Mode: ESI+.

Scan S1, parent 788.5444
(140.0858, 5)
(184.0738, 100)
(313.9473, 6)
(350.2680, 6) = C21H36NO3+
(385.3745, 7)
(601.5267, 6)
(603.5364, 34) = C39H71O4+
(604.5399, 11)
(605.5393, 10)
(786.6049, 6)
Call: Lipid: PS 36:2 (C42H78NO10P, [M+H]+). Elutes at 6.6 min.

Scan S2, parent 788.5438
(79.0558, 6)
(93.0761, 7)
(100.9579, 7)
(184.0739, 100)
(185.0840, 12) = C12H11NO+•
(363.0915, 6)
(601.5113, 11)
(603.5313, 34)
(604.5308, 36) = C38H70NO4+
(623.1198, 6)
Call: PS 36:2, C42H78NO10P, [M+H]+; phosphatidylserine by its class-specific fragments. Elutes at 6.6 min.

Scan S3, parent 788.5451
(121.0984, 5)
(151.1434, 6)
(184.0737, 100)
(185.0750, 16)
(255.1563, 5)
(350.2763, 8)
(603.5320, 45) = C39H71O4+
(604.5439, 23) = C35H75NO4P+
(605.5428, 15)
(606.5440, 8) = C38H72NO4+
Call: [M+H]+ of PS 36:2, C42H78NO10P (rule-based lipid annotation). Elutes at 6.7 min.

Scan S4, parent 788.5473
(184.0731, 100)
(185.0769, 4)
(263.2433, 4)
(341.3119, 4)
(350.2703, 3)
(603.5357, 30) = C39H71O4+
(604.5425, 14) = C35H75NO4P+
(605.5378, 7)
(786.5977, 4)
Call: [M+H]+ of PS 36:2, C42H78NO10P (rule-based lipid annotation). Elutes at 7.2 min.

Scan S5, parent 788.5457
(184.0736, 100)
(185.0746, 4)
(337.2710, 3)
(603.5372, 32) = C39H71O4+
(604.5356, 13)
(605.5491, 4) = C39H73O4+
(786.5909, 5)
Call: phosphatidylserine; PS 36:2; C42H78NO10P; [M+H]+. Only the total of carbons and double bonds is known. Elutes at 7.4 min.

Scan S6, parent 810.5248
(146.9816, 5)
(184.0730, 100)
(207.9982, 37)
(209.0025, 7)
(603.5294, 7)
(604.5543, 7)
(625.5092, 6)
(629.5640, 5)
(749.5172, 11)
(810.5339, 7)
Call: Composition C44H77NO10P+; not identified further. Class: Glycerophospholipids. Estimated probability 0.94. Elutes at 7.8 min.

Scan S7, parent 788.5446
(184.0731, 100)
(185.0761, 6)
(603.5338, 27) = C39H71O4+
(604.5389, 18)
(605.5466, 3)
(786.5925, 4)
Call: Ion C42H79NO10P+, likely [M+H]+ of C42H78NO10P; structure open. Estimated probability 0.99. Elutes at 7.9 min.

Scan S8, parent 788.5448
(184.0733, 100)
(185.0762, 5)
(603.5336, 28) = C39H71O4+
(604.5367, 12)
(605.5440, 6)
(786.5863, 3)
Call: Ion C42H79NO10P+, likely [M+H]+ of C42H78NO10P; structure open. Class: Glycerophospholipids. Estimated probability 0.99. Elutes at 8.0 min.

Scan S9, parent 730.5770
(121.1005, 7) = C9H13+
(124.9974, 8)
(184.0732, 100)
(186.0840, 6)
(208.9119, 6)
(264.2664, 9)
(337.2838, 7)
(339.2937, 25) = C24H37N+•
(345.2356, 6)
(367.3181, 13)
Call: The ion is best explained as C41H81NO7P+. Elutes at 8.1 min.

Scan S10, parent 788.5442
(184.0736, 100)
(185.0775, 6)
(603.5339, 27) = C39H71O4+
(604.5397, 13)
(605.5469, 4)
(786.6055, 3)
Call: Ion C42H79NO10P+, likely [M+H]+ of C42H78NO10P; structure open. Class: Glycerophospholipids. Estimated probability 0.99. Elutes at 8.5 min.

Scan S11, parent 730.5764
(121.1011, 15) = C9H13+
(135.1205, 5)
(184.0733, 100)
(185.0784, 7)
(337.2740, 7) = C21H37O3+
(339.2899, 37) = C21H39O3+
(340.2939, 5)
(367.3191, 12) = C23H43O3+
(392.2983, 8)
(589.5544, 6) = C39H73O3+
Call: Composition C41H81NO7P+; not identified further. Estimated probability 0.91. Elutes at 8.8 min.

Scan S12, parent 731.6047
(125.0037, 7)
(184.0736, 100)
(185.0674, 3)
(219.2144, 4)
(311.3091, 3)
(339.2914, 36)
(340.2884, 5)
(367.3208, 14) = C23H43O3+
(368.3284, 10)
(408.2876, 4)
Call: sphingomyelin; SM 36:1;O2; C41H83N2O6P; [M+H]+. Elutes at 9.0 min.

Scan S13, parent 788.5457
(184.0743, 100)
(185.0788, 7)
(603.5348, 31) = C39H71O4+
(604.5386, 13)
(605.5445, 5)
Call: [M+H]+ of PS 36:2, C42H78NO10P (rule-based lipid annotation). Elutes at 9.1 min.

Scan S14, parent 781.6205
(86.0974, 8) = C5H12N+
(125.0007, 5)
(146.9874, 8)
(184.0738, 100)
(359.0550, 5)
(598.5558, 46)
(599.5574, 12)
(722.5479, 25) = C40H78NNaO6P+ (loss of C3H9N)
(723.5585, 22)
(781.6229, 22) = C43H87N2NaO6P+ (precursor)
Call: Composition C43H87N2NaO6P+; not identified further. Class: Sphingolipids. Estimated probability 0.96. Elutes at 9.1 min.

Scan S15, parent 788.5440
(184.0732, 100)
(185.0756, 8)
(341.3088, 3)
(350.2663, 3)
(603.5346, 43) = C39H71O4+
(604.5392, 15)
(605.5477, 5) = C39H73O4+
(786.5408, 16)
(786.5941, 6)
(787.0377, 12)
Call: Level 3: PS 36:2 | C42H78NO10P | [M+H]+. Sum composition; the individual chains are not resolved. Elutes at 9.6 min.

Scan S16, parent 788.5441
(184.0735, 76)
(185.0755, 9)
(226.9517, 12)
(267.2653, 5)
(341.3065, 8) = C21H41O3+
(350.2665, 6)
(603.5334, 100) = C39H71O4+
(604.5385, 40)
(605.5446, 14)
(606.5483, 7)
Call: Level 3: PS 36:2 | C42H78NO10P | [M+H]+. Elutes at 12.2 min.

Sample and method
Mass spectrometer: maXis
Run type: blank
Method: positive ESI, C18 RP-UPLC, maXis Impact, methanol blank
Keywords: breast milk, GNPS, SEED CMI
